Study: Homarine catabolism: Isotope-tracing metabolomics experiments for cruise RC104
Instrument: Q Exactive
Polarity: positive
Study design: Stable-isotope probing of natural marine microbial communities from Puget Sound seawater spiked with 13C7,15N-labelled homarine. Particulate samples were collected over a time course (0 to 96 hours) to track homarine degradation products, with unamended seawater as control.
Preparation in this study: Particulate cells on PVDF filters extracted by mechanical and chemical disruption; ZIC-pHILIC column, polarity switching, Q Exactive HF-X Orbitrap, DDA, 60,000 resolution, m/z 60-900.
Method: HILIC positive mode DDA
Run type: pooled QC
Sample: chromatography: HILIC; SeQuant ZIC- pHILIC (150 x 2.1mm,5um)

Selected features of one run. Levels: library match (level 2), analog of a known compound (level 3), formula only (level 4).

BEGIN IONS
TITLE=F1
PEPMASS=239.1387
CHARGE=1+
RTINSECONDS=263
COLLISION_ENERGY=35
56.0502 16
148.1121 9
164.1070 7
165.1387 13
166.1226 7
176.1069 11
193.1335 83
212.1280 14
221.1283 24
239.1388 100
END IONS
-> The ion is C12H19N2O3+. Likely class: Carboxylic acids and derivatives.
Fragment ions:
  m/z 56.0502 C3H6N+ (C9H13NO3 lost)
  m/z 148.1121 C10H14N+ (C2H5NO3 lost)
  m/z 164.1070 C10H14NO+ (C2H5NO2 lost)
  m/z 165.1387 C10H17N2+ (C2H2O3 lost)
  m/z 166.1226 C10H16NO+ (C2H3NO2 lost)
  m/z 176.1069 C11H14NO+ (CH5NO2 lost)
  m/z 193.1335 C11H17N2O+ (CH2O2 lost)
  m/z 212.1280 C11H18NO3+ (HCN lost)
  m/z 221.1283 C12H17N2O2+ (H2O lost)
  m/z 239.1388 C12H19N2O3+ (precursor)

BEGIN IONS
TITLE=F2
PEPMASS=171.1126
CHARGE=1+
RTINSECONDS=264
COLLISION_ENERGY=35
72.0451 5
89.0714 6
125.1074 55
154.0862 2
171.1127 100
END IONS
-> The ion is C8H15N2O2+.
Fragment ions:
  m/z 72.0451 C3H6NO+ (C5H9NO lost)
  m/z 89.0714 C3H9N2O+ (C5H6O lost)
  m/z 125.1074 C7H13N2+ (CH2O2 lost)
  m/z 154.0862 C8H12NO2+ (NH3 lost)
  m/z 171.1127 C8H15N2O2+ (precursor)

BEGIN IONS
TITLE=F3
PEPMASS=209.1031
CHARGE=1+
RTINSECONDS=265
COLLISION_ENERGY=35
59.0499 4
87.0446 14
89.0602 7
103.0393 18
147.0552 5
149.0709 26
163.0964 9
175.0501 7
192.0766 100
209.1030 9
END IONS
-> The ion is C9H13N4O2+.
Fragment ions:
  m/z 59.0499 C3H7O+ (C6H6N4O lost)
  m/z 87.0446 C4H7O2+ (C5H6N4 lost)
  m/z 147.0552 C8H7N2O+ (CH6N2O lost)
  m/z 149.0709 C8H9N2O+ (CH4N2O lost)
  m/z 192.0766 C9H10N3O2+ (NH3 lost)
  m/z 209.1030 C9H13N4O2+ (precursor)

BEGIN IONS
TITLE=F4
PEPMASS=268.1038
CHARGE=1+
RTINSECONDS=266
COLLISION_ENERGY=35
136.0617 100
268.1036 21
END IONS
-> The ion is C10H14N5O4+.
Ranked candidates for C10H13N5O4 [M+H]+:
  2-(hydroxymethyl)-5-(2-imino-1H-purin-9-yl)oxolane-3,4-diol, N=c1nc2c(c[nH]1)ncn2C1OC(CO)C(O)C1O: 0.26
  2-(6-aminopurin-9-yl)-5-methoxyoxolane-3,4-diol, COC1OC(n2cnc3c(N)ncnc32)C(O)C1O: 0.09
  Adenosine, Nc1ncnc2c1ncn2C1OC(CO)C(O)C1O: 0.09
  something else: 0.56
Fragment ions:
  m/z 136.0617 C5H6N5+ (C5H8O4 lost)
  m/z 268.1036 C10H14N5O4+ (precursor)

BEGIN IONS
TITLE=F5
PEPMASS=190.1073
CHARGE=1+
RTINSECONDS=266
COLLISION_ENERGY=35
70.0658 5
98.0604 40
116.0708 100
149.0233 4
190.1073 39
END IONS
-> The ion is C8H16NO4+. Likely class: Carboxylic acids and derivatives.
Fragment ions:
  m/z 70.0658 C4H8N+ (C4H8O4 lost)
  m/z 98.0604 C5H8NO+ (C3H8O3 lost)
  m/z 116.0708 C5H10NO2+ (C3H6O2 lost)
  m/z 190.1073 C8H16NO4+ (precursor)

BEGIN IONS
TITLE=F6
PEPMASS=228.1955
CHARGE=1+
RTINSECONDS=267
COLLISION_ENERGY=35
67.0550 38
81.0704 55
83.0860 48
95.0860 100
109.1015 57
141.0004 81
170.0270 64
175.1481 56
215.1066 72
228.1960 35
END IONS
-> The ion is C13H26NO2+.
Fragment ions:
  m/z 67.0550 C5H7+ (C8H19NO2 lost)
  m/z 81.0704 C6H9+ (C7H17NO2 lost)
  m/z 83.0860 C6H11+ (C7H15NO2 lost)
  m/z 95.0860 C7H11+ (C6H15NO2 lost)
  m/z 109.1015 C8H13+ (C5H13NO2 lost)
  m/z 175.1481 C13H19+ (2 H2O + NH3 lost)
  m/z 228.1960 C13H26NO2+ (precursor)

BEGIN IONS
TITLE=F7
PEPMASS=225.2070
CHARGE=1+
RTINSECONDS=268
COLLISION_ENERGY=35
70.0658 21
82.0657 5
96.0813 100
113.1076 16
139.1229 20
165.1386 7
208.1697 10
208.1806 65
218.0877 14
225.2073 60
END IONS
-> Likely formula C12H24N4 ([M+H]+, ion C12H25N4+).
Ranked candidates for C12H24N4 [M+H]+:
  CC1CC2NC(C)NC3NC(C)CC(N1)C23: 0.14
  5,12-dimethyl-1,4,8,11-tetrazacyclotetradeca-4,11-diene, CC1=NCCNCCC(C)=NCCNCC1: 0.10
  CC1CC2NC(C)CC3NC(C)CC(N1)N32: 0.04
  something else: 0.72
Fragment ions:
  m/z 70.0658 C4H8N+ (C8H17N3 lost)
  m/z 82.0657 C5H8N+ (C7H17N3 lost)
  m/z 96.0813 C6H10N+ (C6H15N3 lost)
  m/z 113.1076 C6H13N2+ (C6H12N2 lost)
  m/z 139.1229 C8H15N2+ (C4H10N2 lost)
  m/z 165.1386 C10H17N2+ (C2H8N2 lost)
  m/z 208.1806 C12H22N3+ (NH3 lost)
  m/z 225.2073 C12H25N4+ (precursor)

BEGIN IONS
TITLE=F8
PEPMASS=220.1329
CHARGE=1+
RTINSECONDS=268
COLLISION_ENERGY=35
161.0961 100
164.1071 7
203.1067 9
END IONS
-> The ion is C13H18NO2+.
Fragment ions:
  m/z 161.0961 C11H13O+ (C2H5NO lost)
  m/z 164.1071 C10H14NO+ (C3H4O lost)
  m/z 203.1067 C13H15O2+ (NH3 lost)

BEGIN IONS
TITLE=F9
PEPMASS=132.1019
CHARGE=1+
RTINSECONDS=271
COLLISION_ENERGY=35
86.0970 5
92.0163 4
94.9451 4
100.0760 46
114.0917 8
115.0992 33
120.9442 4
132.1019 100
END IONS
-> The ion is C6H14NO2+.
Fragment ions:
  m/z 86.0970 C5H12N+ (CH2O2 lost)
  m/z 100.0760 C5H10NO+ (CH4O lost)
  m/z 114.0917 C6H12NO+ (H2O lost)
  m/z 132.1019 C6H14NO2+ (precursor)

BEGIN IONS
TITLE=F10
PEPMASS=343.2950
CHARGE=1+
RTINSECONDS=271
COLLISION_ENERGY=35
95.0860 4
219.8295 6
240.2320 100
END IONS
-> Lauramidopropyl betaine, C19H38N2O3, [M+H]+, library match (level 2). SMILES C(CCCCCCCC)CCC(=O)NCCC[N+](C)(C)CC(=O)[O-] Chain, branch and double-bond positions are not determined. Class: Organic acids and derivatives > Carboxylic acids and derivatives.
Fragment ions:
  m/z 95.0860 C7H11+
  m/z 240.2320 C15H30NO+ (C4H9NO2 lost)

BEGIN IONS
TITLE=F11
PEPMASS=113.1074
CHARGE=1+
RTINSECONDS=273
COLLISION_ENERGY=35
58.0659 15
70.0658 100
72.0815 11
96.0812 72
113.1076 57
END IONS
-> Likely formula C6H12N2 ([M+H]+, ion C6H13N2+).
Fragment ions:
  m/z 58.0659 C3H8N+ (C3H5N lost)
  m/z 70.0658 C4H8N+ (C2H5N lost)
  m/z 72.0815 C4H10N+ (C2H3N lost)
  m/z 96.0812 C6H10N+ (NH3 lost)
  m/z 113.1076 C6H13N2+ (precursor)

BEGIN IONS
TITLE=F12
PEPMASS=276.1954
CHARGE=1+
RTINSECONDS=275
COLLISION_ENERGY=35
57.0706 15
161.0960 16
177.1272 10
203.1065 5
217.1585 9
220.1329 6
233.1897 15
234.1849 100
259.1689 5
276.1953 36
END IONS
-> The ion is C17H26NO2+.
Ranked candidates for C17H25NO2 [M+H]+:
  CC(C)(C)c1cc(C2CC(=O)N2)cc(C(C)(C)C)c1O (in silico): 0.10
  3-(3,5-ditert-butyl-2-hydroxyphenyl)prop-2-enamide, CC(C)(C)c1cc(C=CC(N)=O)c(O)c(C(C)(C)C)c1: 0.03
  something else: 0.87
Fragment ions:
  m/z 57.0706 C4H9+
  m/z 161.0960 C11H13O+ (C6H13NO lost)
  m/z 177.1272 C12H17O+ (C5H9NO lost)
  m/z 203.1065 C13H15O2+ (C4H11N lost)
  m/z 217.1585 C15H21O+ (C2H5NO lost)
  m/z 220.1329 C13H18NO2+ (C4H8 lost)
  m/z 233.1897 C16H25O+ (HNCO lost)
  m/z 234.1849 C15H24NO+ (C2H2O lost)
  m/z 259.1689 C17H23O2+ (NH3 lost)
  m/z 276.1953 C17H26NO2+ (precursor)

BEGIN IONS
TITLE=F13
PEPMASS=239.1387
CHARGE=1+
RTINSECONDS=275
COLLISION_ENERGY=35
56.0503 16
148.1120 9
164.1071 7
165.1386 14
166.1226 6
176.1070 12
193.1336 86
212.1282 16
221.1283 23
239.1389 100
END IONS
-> The ion is C12H19N2O3+. Likely class: Carboxylic acids and derivatives.
Fragment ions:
  m/z 56.0503 C3H6N+ (C9H13NO3 lost)
  m/z 148.1120 C10H14N+ (C2H5NO3 lost)
  m/z 164.1071 C10H14NO+ (C2H5NO2 lost)
  m/z 165.1386 C10H17N2+ (C2H2O3 lost)
  m/z 166.1226 C10H16NO+ (C2H3NO2 lost)
  m/z 176.1070 C11H14NO+ (CH5NO2 lost)
  m/z 193.1336 C11H17N2O+ (CH2O2 lost)
  m/z 212.1282 C11H18NO3+ (HCN lost)
  m/z 221.1283 C12H17N2O2+ (H2O lost)
  m/z 239.1389 C12H19N2O3+ (precursor)

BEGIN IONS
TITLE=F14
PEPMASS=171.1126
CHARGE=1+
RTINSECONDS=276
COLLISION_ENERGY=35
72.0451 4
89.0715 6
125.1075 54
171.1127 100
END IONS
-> The ion is C8H15N2O2+.
Fragment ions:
  m/z 72.0451 C3H6NO+ (C5H9NO lost)
  m/z 89.0715 C3H9N2O+ (C5H6O lost)
  m/z 125.1075 C7H13N2+ (CH2O2 lost)
  m/z 171.1127 C8H15N2O2+ (precursor)

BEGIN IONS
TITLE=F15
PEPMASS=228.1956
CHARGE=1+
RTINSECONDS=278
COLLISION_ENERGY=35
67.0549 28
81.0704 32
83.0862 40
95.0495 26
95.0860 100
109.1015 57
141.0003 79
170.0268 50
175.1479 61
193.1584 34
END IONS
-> The ion is C13H26NO2+.
Fragment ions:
  m/z 67.0549 C5H7+ (C8H19NO2 lost)
  m/z 81.0704 C6H9+ (C7H17NO2 lost)
  m/z 83.0862 C6H11+ (C7H15NO2 lost)
  m/z 95.0495 C6H7O+ (C7H19NO lost)
  m/z 95.0860 C7H11+ (C6H15NO2 lost)
  m/z 109.1015 C8H13+ (C5H13NO2 lost)
  m/z 175.1479 C13H19+ (2 H2O + NH3 lost)
  m/z 193.1584 C13H21O+ (H2O + NH3 lost)

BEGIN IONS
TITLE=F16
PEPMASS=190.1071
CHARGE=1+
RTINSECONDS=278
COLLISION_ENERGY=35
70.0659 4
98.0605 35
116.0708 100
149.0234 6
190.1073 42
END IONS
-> The ion is C8H16NO4+. Likely class: Carboxylic acids and derivatives.
Fragment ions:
  m/z 70.0659 C4H8N+ (C4H8O4 lost)
  m/z 98.0605 C5H8NO+ (C3H8O3 lost)
  m/z 116.0708 C5H10NO2+ (C3H6O2 lost)
  m/z 190.1073 C8H16NO4+ (precursor)

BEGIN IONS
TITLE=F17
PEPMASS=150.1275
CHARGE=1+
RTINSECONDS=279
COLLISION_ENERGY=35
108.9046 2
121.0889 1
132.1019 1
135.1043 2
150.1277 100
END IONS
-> The ion is C10H16N+.
Fragment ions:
  m/z 121.0889 C8H11N+•
  m/z 135.1043 C9H13N+•
  m/z 150.1277 C10H16N+ (precursor)

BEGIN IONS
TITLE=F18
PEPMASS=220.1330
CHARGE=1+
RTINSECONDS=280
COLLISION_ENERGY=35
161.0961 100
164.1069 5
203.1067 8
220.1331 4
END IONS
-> The ion is C13H18NO2+.
Fragment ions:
  m/z 161.0961 C11H13O+ (C2H5NO lost)
  m/z 164.1069 C10H14NO+ (C3H4O lost)
  m/z 203.1067 C13H15O2+ (NH3 lost)
  m/z 220.1331 C13H18NO2+ (precursor)

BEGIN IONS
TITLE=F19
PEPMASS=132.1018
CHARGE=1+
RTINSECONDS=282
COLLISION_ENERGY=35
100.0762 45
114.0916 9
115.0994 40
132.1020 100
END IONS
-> The ion is C6H14NO2+.
Fragment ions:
  m/z 100.0762 C5H10NO+ (CH4O lost)
  m/z 114.0916 C6H12NO+ (H2O lost)
  m/z 132.1020 C6H14NO2+ (precursor)

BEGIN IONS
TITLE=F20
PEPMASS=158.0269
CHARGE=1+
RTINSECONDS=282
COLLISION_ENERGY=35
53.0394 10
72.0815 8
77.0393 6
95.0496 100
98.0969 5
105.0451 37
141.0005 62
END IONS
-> The ion is C6H8NO2S+. Likely class: Benzene and substituted derivatives.
Fragment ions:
  m/z 53.0394 C4H5+ (C2H3NO2S lost)
  m/z 77.0393 C6H5+ (H3NO2S lost)
  m/z 95.0496 C6H7O+ (HNOS lost)
  m/z 141.0005 C6H5O2S+ (NH3 lost)

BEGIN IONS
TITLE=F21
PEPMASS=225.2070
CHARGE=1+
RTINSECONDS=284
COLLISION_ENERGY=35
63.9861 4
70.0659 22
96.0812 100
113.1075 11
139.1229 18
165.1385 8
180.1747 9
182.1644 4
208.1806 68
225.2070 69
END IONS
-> Likely formula C12H24N4 ([M+H]+, ion C12H25N4+).
Ranked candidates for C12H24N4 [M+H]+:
  CC1CC2NC(C)NC3NC(C)CC(N1)C23: 0.14
  5,12-dimethyl-1,4,8,11-tetrazacyclotetradeca-4,11-diene, CC1=NCCNCCC(C)=NCCNCC1: 0.10
  CC1CC2NC(C)CC3NC(C)CC(N1)N32: 0.04
  something else: 0.72
Fragment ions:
  m/z 70.0659 C4H8N+ (C8H17N3 lost)
  m/z 96.0812 C6H10N+ (C6H15N3 lost)
  m/z 113.1075 C6H13N2+ (C6H12N2 lost)
  m/z 139.1229 C8H15N2+ (C4H10N2 lost)
  m/z 165.1385 C10H17N2+ (C2H8N2 lost)
  m/z 208.1806 C12H22N3+ (NH3 lost)
  m/z 225.2070 C12H25N4+ (precursor)

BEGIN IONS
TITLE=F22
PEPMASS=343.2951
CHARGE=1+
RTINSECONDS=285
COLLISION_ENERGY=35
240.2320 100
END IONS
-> Lauramidopropyl betaine, C19H39N2O3, [M]+, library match (level 2). SMILES CCCCCCCCCCCC(=O)NCCC[N+](C)(C)CC(=O)O Chain, branch and double-bond positions are not determined. Compound class: Carboxylic acids and derivatives.
Fragment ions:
  m/z 240.2320 C15H30NO+ (C4H9NO2 lost)

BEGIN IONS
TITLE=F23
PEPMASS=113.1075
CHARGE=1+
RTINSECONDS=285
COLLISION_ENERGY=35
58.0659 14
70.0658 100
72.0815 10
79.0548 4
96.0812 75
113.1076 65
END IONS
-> Likely formula C6H12N2 ([M+H]+, ion C6H13N2+).
Fragment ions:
  m/z 58.0659 C3H8N+ (C3H5N lost)
  m/z 70.0658 C4H8N+ (C2H5N lost)
  m/z 72.0815 C4H10N+ (C2H3N lost)
  m/z 96.0812 C6H10N+ (NH3 lost)
  m/z 113.1076 C6H13N2+ (precursor)

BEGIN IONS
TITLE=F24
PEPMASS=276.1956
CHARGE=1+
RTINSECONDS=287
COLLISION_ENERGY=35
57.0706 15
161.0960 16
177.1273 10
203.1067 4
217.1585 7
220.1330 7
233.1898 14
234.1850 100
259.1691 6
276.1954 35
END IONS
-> The ion is C17H26NO2+.
Fragment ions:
  m/z 57.0706 C4H9+
  m/z 161.0960 C11H13O+ (C6H13NO lost)
  m/z 177.1273 C12H17O+ (C5H9NO lost)
  m/z 203.1067 C13H15O2+ (C4H11N lost)
  m/z 217.1585 C15H21O+ (C2H5NO lost)
  m/z 220.1330 C13H18NO2+ (C4H8 lost)
  m/z 233.1898 C16H25O+ (HNCO lost)
  m/z 234.1850 C15H24NO+ (C2H2O lost)
  m/z 259.1691 C17H23O2+ (NH3 lost)
  m/z 276.1954 C17H26NO2+ (precursor)

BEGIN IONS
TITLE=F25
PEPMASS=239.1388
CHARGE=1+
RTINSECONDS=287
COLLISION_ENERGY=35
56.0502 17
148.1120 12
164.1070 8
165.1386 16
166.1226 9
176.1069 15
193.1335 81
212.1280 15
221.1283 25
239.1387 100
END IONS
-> The ion is C12H19N2O3+. Likely class: Carboxylic acids and derivatives.
Fragment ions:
  m/z 56.0502 C3H6N+ (C9H13NO3 lost)
  m/z 148.1120 C10H14N+ (C2H5NO3 lost)
  m/z 164.1070 C10H14NO+ (C2H5NO2 lost)
  m/z 165.1386 C10H17N2+ (C2H2O3 lost)
  m/z 166.1226 C10H16NO+ (C2H3NO2 lost)
  m/z 176.1069 C11H14NO+ (CH5NO2 lost)
  m/z 193.1335 C11H17N2O+ (CH2O2 lost)
  m/z 212.1280 C11H18NO3+ (HCN lost)
  m/z 221.1283 C12H17N2O2+ (H2O lost)
  m/z 239.1387 C12H19N2O3+ (precursor)

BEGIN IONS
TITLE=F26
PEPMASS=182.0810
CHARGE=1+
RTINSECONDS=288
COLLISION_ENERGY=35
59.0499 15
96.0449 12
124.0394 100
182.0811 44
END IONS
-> Likely formula C9H11NO3 ([M+H]+, ion C9H12NO3+). Likely class: Pyridines and derivatives.
Ranked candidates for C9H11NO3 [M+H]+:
  2-methoxyethyl pyridine-2-carboxylate, COCCOC(=O)c1ccccn1: 0.19
  3-hydroxypropyl pyridine-2-carboxylate, O=C(OCCCO)c1ccccn1: 0.06
  something else: 0.75
Fragment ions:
  m/z 59.0499 C3H7O+ (C6H5NO2 lost)
  m/z 96.0449 C5H6NO+ (C4H6O2 lost)
  m/z 124.0394 C6H6NO2+ (C3H6O lost)
  m/z 182.0811 C9H12NO3+ (precursor)

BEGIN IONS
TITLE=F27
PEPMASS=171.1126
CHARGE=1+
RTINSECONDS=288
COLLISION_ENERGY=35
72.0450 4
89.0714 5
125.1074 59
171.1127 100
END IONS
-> Likely formula C8H14N2O2 ([M+H]+, ion C8H15N2O2+). Likely class: Carboxylic acids and derivatives.
Fragment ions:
  m/z 72.0450 C3H6NO+ (C5H9NO lost)
  m/z 89.0714 C3H9N2O+ (C5H6O lost)
  m/z 125.1074 C7H13N2+ (CH2O2 lost)
  m/z 171.1127 C8H15N2O2+ (precursor)

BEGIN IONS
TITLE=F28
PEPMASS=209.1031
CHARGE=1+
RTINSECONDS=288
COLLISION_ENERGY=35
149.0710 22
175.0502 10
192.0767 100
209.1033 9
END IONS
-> The ion is C9H13N4O2+.
Fragment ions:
  m/z 149.0710 C8H9N2O+ (CH4N2O lost)
  m/z 192.0767 C9H10N3O2+ (NH3 lost)
  m/z 209.1033 C9H13N4O2+ (precursor)

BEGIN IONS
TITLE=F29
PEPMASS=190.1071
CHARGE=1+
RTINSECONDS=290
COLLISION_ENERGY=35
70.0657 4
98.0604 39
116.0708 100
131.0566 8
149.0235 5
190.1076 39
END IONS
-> The ion is C8H16NO4+. Likely class: Carboxylic acids and derivatives.
Fragment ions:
  m/z 70.0657 C4H8N+ (C4H8O4 lost)
  m/z 98.0604 C5H8NO+ (C3H8O3 lost)
  m/z 116.0708 C5H10NO2+ (C3H6O2 lost)
  m/z 190.1076 C8H16NO4+ (precursor)

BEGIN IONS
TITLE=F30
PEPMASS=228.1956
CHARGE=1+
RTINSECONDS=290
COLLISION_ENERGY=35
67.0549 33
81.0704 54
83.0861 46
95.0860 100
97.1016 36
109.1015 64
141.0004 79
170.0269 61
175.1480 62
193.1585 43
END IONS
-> The ion is C13H26NO2+.
Fragment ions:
  m/z 67.0549 C5H7+ (C8H19NO2 lost)
  m/z 81.0704 C6H9+ (C7H17NO2 lost)
  m/z 83.0861 C6H11+ (C7H15NO2 lost)
  m/z 95.0860 C7H11+ (C6H15NO2 lost)
  m/z 97.1016 C7H13+ (C6H13NO2 lost)
  m/z 109.1015 C8H13+ (C5H13NO2 lost)
  m/z 175.1480 C13H19+ (2 H2O + NH3 lost)
  m/z 193.1585 C13H21O+ (H2O + NH3 lost)

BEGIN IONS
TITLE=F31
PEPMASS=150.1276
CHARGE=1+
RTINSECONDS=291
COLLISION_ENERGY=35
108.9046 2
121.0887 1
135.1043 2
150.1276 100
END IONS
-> The ion is C10H16N+.
Fragment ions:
  m/z 121.0887 C8H11N+•
  m/z 135.1043 C9H13N+•
  m/z 150.1276 C10H16N+ (precursor)

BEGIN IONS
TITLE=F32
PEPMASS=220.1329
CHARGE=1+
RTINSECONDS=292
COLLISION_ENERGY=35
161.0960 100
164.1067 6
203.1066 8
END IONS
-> The ion is C13H18NO2+.
Fragment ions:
  m/z 161.0960 C11H13O+ (C2H5NO lost)
  m/z 164.1067 C10H14NO+ (C3H4O lost)
  m/z 203.1066 C13H15O2+ (NH3 lost)

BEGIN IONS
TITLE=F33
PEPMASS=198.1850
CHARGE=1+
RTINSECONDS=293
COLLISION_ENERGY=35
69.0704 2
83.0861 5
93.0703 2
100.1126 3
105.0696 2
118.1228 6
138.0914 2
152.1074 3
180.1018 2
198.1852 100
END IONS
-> The ion is C12H24NO+.
Ranked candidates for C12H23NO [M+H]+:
  Azacyclotridecan-2-one, O=C1CCCCCCCCCCCN1: 0.29
  6,6-dimethyl-1-(3-methylbutyl)piperidin-3-one, CC(C)CCN1CC(=O)CCC1(C)C: 0.04
  something else: 0.67
Fragment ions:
  m/z 69.0704 C5H9+ (C7H15NO lost)
  m/z 83.0861 C6H11+ (C6H13NO lost)
  m/z 93.0703 C7H9+ (C5H15NO lost)
  m/z 100.1126 C6H14N+ (C6H10O lost)
  m/z 105.0696 C8H9+ (C4H15NO lost)
  m/z 118.1228 C6H16NO+ (C6H8 lost)
  m/z 198.1852 C12H24NO+ (precursor)

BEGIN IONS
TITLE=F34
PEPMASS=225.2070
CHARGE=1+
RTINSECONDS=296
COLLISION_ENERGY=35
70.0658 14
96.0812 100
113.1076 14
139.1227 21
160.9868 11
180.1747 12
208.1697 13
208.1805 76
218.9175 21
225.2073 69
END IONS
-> Likely formula C12H24N4 ([M+H]+, ion C12H25N4+).
Ranked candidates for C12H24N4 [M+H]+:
  CC1CC2NC(C)NC3NC(C)CC(N1)C23: 0.14
  5,12-dimethyl-1,4,8,11-tetrazacyclotetradeca-4,11-diene, CC1=NCCNCCC(C)=NCCNCC1: 0.10
  CC1CC2NC(C)CC3NC(C)CC(N1)N32: 0.04
  something else: 0.72
Fragment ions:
  m/z 70.0658 C4H8N+ (C8H17N3 lost)
  m/z 96.0812 C6H10N+ (C6H15N3 lost)
  m/z 113.1076 C6H13N2+ (C6H12N2 lost)
  m/z 139.1227 C8H15N2+ (C4H10N2 lost)
  m/z 208.1805 C12H22N3+ (NH3 lost)
  m/z 225.2073 C12H25N4+ (precursor)

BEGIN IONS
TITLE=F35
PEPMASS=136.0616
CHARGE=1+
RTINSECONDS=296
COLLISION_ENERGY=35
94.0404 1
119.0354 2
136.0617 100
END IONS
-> The ion is C5H6N5+.
Fragment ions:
  m/z 94.0404 C4H4N3+ (CH2N2 lost)
  m/z 119.0354 C5H3N4+ (NH3 lost)
  m/z 136.0617 C5H6N5+ (precursor)

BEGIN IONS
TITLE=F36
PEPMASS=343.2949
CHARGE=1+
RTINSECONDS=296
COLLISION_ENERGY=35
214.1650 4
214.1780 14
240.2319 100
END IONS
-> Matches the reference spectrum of Lauramidopropyl betaine. Formula C19H39N2O3, ion [M]+, structure CCCCCCCCCCCC(=O)NCCC[N+](C)(C)CC(=O)O. Chain, branch and double-bond positions are not determined. Belongs to Organic acids and derivatives / Carboxylic acids and derivatives.
Fragment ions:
  m/z 240.2319 C15H30NO+ (C4H9NO2 lost)

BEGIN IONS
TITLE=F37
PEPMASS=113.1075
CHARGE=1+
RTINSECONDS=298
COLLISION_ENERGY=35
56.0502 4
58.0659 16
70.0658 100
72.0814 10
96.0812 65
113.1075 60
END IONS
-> The ion is C6H13N2+.
Fragment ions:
  m/z 56.0502 C3H6N+ (C3H7N lost)
  m/z 58.0659 C3H8N+ (C3H5N lost)
  m/z 70.0658 C4H8N+ (C2H5N lost)
  m/z 72.0814 C4H10N+ (C2H3N lost)
  m/z 96.0812 C6H10N+ (NH3 lost)
  m/z 113.1075 C6H13N2+ (precursor)

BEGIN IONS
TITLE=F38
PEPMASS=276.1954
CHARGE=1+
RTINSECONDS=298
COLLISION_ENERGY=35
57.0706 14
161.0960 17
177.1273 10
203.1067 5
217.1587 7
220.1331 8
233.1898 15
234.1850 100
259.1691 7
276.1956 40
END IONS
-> The ion is C17H26NO2+.
Fragment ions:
  m/z 57.0706 C4H9+
  m/z 161.0960 C11H13O+ (C6H13NO lost)
  m/z 177.1273 C12H17O+ (C5H9NO lost)
  m/z 203.1067 C13H15O2+ (C4H11N lost)
  m/z 217.1587 C15H21O+ (C2H5NO lost)
  m/z 220.1331 C13H18NO2+ (C4H8 lost)
  m/z 233.1898 C16H25O+ (HNCO lost)
  m/z 234.1850 C15H24NO+ (C2H2O lost)
  m/z 259.1691 C17H23O2+ (NH3 lost)
  m/z 276.1956 C17H26NO2+ (precursor)
